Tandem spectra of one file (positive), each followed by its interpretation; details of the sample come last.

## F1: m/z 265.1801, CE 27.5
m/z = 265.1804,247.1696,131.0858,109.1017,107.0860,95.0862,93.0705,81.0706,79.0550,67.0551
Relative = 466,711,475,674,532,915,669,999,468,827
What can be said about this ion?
Composition C16H25O3+; not identified further. Estimated probability 1.00.
Fragment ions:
67.0551 C5H7+ (loss of C11H18O3)
79.0550 C6H7+ (loss of C10H18O3)
81.0706 C6H9+ (loss of C10H16O3)
93.0705 C7H9+ (loss of C9H16O3)
95.0862 C7H11+ (loss of C9H14O3)
107.0860 C8H11+ (loss of C8H14O3)
109.1017 C8H13+ (loss of C8H12O3)
131.0858 C10H11+ (loss of C6H14O3)
247.1696 C16H23O2+ (loss of H2O)
265.1804 precursor

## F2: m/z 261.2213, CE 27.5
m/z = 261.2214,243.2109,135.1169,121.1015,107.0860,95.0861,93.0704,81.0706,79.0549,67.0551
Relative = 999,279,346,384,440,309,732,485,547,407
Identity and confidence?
Composition C18H29O+; not identified further. Estimated probability 1.00.
Fragment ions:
67.0551 C5H7+ (loss of C13H22O)
79.0549 C6H7+ (loss of C12H22O)
81.0706 C6H9+ (loss of C12H20O)
93.0704 C7H9+ (loss of C11H20O)
95.0861 C7H11+ (loss of C11H18O)
107.0860 C8H11+ (loss of C10H18O)
121.1015 C9H13+ (loss of C9H16O)
135.1169 C10H15+ (loss of C8H14O)
243.2109 C18H27+ (loss of H2O)
261.2214 precursor

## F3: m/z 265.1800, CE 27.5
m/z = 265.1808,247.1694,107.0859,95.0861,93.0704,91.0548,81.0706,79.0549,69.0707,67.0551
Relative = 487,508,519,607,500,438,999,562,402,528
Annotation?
Composition C16H25O3+; not identified further. Estimated probability 1.00.
Fragment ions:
67.0551 C5H7+ (loss of C11H18O3)
69.0707 C5H9+ (loss of C11H16O3)
79.0549 C6H7+ (loss of C10H18O3)
81.0706 C6H9+ (loss of C10H16O3)
91.0548 C7H7+ (loss of C9H18O3)
93.0704 C7H9+ (loss of C9H16O3)
95.0861 C7H11+ (loss of C9H14O3)
107.0859 C8H11+ (loss of C8H14O3)
247.1694 C16H23O2+ (loss of H2O)
265.1808 precursor

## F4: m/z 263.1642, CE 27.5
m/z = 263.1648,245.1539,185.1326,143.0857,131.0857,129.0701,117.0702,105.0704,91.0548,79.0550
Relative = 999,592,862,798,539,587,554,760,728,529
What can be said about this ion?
Composition C16H23O3+; not identified further. Estimated probability 1.00.
Fragment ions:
79.0550 C6H7+ (loss of C10H16O3)
91.0548 C7H7+ (loss of C9H16O3)
105.0704 C8H9+ (loss of C8H14O3)
117.0702 C9H9+ (loss of C7H14O3)
129.0701 C10H9+ (loss of C6H14O3)
131.0857 C10H11+ (loss of C6H12O3)
143.0857 C11H11+ (loss of C5H12O3)
185.1326 C14H17+ (loss of C2H6O3)
245.1539 C16H21O2+ (loss of H2O)
263.1648 precursor

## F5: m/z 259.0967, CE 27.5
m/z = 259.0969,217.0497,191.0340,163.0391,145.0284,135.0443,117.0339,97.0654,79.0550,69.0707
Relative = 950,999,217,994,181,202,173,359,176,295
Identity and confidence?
Composition C15H15O4+; not identified further. Estimated probability 0.99.
Fragment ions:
69.0707 C5H9+ (loss of C10H6O4)
79.0550 C6H7+ (loss of C9H8O4)
97.0654 C6H9O+ (loss of C9H6O3)
117.0339 C8H5O+ (loss of C7H10O3)
135.0443 C8H7O2+ (loss of C7H8O2)
145.0284 C9H5O2+ (loss of C6H10O2)
163.0391 C9H7O3+ (loss of C6H8O)
191.0340 C10H7O4+ (loss of C5H8)
217.0497 C12H9O4+ (loss of C3H6)
259.0969 precursor

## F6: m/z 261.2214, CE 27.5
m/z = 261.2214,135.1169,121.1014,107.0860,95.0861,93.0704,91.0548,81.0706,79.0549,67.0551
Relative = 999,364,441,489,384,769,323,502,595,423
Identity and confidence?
Composition C18H29O+; not identified further. Estimated probability 1.00.
Fragment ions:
67.0551 C5H7+ (loss of C13H22O)
79.0549 C6H7+ (loss of C12H22O)
81.0706 C6H9+ (loss of C12H20O)
91.0548 C7H7+ (loss of C11H22O)
93.0704 C7H9+ (loss of C11H20O)
95.0861 C7H11+ (loss of C11H18O)
107.0860 C8H11+ (loss of C10H18O)
121.1014 C9H13+ (loss of C9H16O)
135.1169 C10H15+ (loss of C8H14O)
261.2214 precursor

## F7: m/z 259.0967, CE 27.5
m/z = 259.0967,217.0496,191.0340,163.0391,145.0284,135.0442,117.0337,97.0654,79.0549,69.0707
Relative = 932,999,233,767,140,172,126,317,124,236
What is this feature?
Composition C15H15O4+; not identified further. Estimated probability 0.99.
Fragment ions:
69.0707 C5H9+ (loss of C10H6O4)
79.0549 C6H7+ (loss of C9H8O4)
97.0654 C6H9O+ (loss of C9H6O3)
117.0337 C8H5O+ (loss of C7H10O3)
135.0442 C8H7O2+ (loss of C7H8O2)
145.0284 C9H5O2+ (loss of C6H10O2)
163.0391 C9H7O3+ (loss of C6H8O)
191.0340 C10H7O4+ (loss of C5H8)
217.0496 C12H9O4+ (loss of C3H6)
259.0967 precursor

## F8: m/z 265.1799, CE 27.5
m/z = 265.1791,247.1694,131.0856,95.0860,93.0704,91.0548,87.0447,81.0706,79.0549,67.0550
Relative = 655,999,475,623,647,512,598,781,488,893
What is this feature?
Composition C16H25O3+; not identified further. Estimated probability 1.00.
Fragment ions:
67.0550 C5H7+ (loss of C11H18O3)
79.0549 C6H7+ (loss of C10H18O3)
81.0706 C6H9+ (loss of C10H16O3)
87.0447 C4H7O2+ (loss of C12H18O)
91.0548 C7H7+ (loss of C9H18O3)
93.0704 C7H9+ (loss of C9H16O3)
95.0860 C7H11+ (loss of C9H14O3)
131.0856 C10H11+ (loss of C6H14O3)
247.1694 C16H23O2+ (loss of H2O)
265.1791 precursor

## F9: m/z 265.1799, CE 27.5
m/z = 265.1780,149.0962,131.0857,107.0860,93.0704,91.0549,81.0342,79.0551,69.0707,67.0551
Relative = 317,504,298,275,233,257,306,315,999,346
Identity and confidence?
Composition C16H25O3+; not identified further. Estimated probability 0.99.
Fragment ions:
67.0551 C5H7+ (loss of C11H18O3)
69.0707 C5H9+ (loss of C11H16O3)
79.0551 C6H7+ (loss of C10H18O3)
81.0342 C5H5O+ (loss of C11H20O2)
91.0549 C7H7+ (loss of C9H18O3)
93.0704 C7H9+ (loss of C9H16O3)
107.0860 C8H11+ (loss of C8H14O3)
131.0857 C10H11+ (loss of C6H14O3)
149.0962 C10H13O+ (loss of C6H12O2)
265.1780 precursor

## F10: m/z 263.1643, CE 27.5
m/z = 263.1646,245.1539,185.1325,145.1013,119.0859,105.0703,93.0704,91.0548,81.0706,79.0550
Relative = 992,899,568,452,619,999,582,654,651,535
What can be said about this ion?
Composition C16H23O3+; not identified further. Estimated probability 1.00.
Fragment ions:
79.0550 C6H7+ (loss of C10H16O3)
81.0706 C6H9+ (loss of C10H14O3)
91.0548 C7H7+ (loss of C9H16O3)
93.0704 C7H9+ (loss of C9H14O3)
105.0703 C8H9+ (loss of C8H14O3)
119.0859 C9H11+ (loss of C7H12O3)
145.1013 C11H13+ (loss of C5H10O3)
185.1325 C14H17+ (loss of C2H6O3)
245.1539 C16H21O2+ (loss of H2O)
263.1646 precursor

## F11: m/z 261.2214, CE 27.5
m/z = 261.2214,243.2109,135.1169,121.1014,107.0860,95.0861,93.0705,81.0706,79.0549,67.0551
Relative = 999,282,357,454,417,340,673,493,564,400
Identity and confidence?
Composition C18H29O+; not identified further. Estimated probability 1.00.
Fragment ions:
67.0551 C5H7+ (loss of C13H22O)
79.0549 C6H7+ (loss of C12H22O)
81.0706 C6H9+ (loss of C12H20O)
93.0705 C7H9+ (loss of C11H20O)
95.0861 C7H11+ (loss of C11H18O)
107.0860 C8H11+ (loss of C10H18O)
121.1014 C9H13+ (loss of C9H16O)
135.1169 C10H15+ (loss of C8H14O)
243.2109 C18H27+ (loss of H2O)
261.2214 precursor

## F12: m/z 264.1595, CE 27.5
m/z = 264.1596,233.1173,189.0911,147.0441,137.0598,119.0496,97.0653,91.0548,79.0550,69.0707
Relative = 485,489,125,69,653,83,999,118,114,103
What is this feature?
Composition C15H22NO3+; not identified further. Estimated probability 1.00.
Fragment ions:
69.0707 C5H9+ (loss of C10H13NO3)
79.0550 C6H7+ (loss of C9H15NO3)
91.0548 C7H7+ (loss of C8H15NO3)
97.0653 C6H9O+ (loss of C9H13NO2)
119.0496 C8H7O+ (loss of C7H15NO2)
137.0598 C8H9O2+ (loss of C7H13NO)
147.0441 C9H7O2+ (loss of C6H15NO)
189.0911 C12H13O2+ (loss of C3H9NO)
233.1173 C14H17O3+ (loss of CH5N)
264.1596 precursor

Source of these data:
Species named by the depositors: Adiantum capillus-veneris
Acquired on: Q Exactive
Dataset: Reference metabolome of Adiantum capillus-veneris, several tissues, redundant spectra removed
